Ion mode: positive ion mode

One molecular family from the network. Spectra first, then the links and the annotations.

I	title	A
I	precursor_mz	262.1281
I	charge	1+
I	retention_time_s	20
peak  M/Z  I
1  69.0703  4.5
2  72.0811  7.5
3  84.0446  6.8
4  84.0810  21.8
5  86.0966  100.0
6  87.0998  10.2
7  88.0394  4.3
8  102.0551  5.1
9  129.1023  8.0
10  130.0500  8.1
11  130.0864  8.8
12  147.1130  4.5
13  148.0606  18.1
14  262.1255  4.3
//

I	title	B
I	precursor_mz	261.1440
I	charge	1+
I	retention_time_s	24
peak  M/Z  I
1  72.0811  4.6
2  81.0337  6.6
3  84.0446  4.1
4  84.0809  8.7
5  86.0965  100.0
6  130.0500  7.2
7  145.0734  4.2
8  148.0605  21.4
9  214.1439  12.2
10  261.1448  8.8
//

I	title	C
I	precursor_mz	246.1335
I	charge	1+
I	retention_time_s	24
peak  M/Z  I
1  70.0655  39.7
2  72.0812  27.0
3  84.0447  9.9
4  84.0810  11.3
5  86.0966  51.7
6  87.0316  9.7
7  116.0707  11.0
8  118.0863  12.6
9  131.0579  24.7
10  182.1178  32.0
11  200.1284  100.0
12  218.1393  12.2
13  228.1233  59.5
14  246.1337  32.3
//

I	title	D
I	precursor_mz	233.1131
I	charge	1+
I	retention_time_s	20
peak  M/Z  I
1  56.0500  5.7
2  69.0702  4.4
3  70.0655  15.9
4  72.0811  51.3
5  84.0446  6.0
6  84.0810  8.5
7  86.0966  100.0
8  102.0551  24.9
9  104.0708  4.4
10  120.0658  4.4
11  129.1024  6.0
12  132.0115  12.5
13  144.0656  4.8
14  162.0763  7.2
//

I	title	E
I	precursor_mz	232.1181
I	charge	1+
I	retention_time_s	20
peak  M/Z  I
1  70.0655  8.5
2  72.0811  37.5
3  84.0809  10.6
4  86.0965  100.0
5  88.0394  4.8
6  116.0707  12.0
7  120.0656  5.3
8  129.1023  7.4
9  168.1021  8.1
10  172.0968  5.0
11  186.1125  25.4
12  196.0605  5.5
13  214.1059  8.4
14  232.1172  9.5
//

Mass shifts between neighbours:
A - B: 0.9841 (+O -HN)
A - E: 30.0100 (+CH2O)
D - E: 0.9950 (+N -CH)
C - E: 14.0154 (+CH2)

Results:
B: Tentative: Leu-Glu (C11H20N2O5, [M+H]+), C(CC(NC(=O)C(N)CC(C)C)C(=O)O)C(=O)O, or a close isomer.
A: Fragment formulas: 148.0606 C5H10NO4+, 130.0864 C6H12NO2+, 86.0966 C5H12N+, 84.0810 C5H10N+. Composition C11H20NO6+; not identified further. Likely class: Carboxylic acids and derivatives. Estimated probability 0.96.
E: Composition C10H18NO5+; not identified further. Likely class: Carboxylic acids and derivatives.
D: Likely formula C9H16N2O5 ([M+H]+, ion C9H17N2O5+). Likely class: Carboxylic acids and derivatives. Estimated probability 0.97.
C: Composition C11H20NO5+; not identified further. Likely class: Carboxylic acids and derivatives. Estimated probability 0.95.
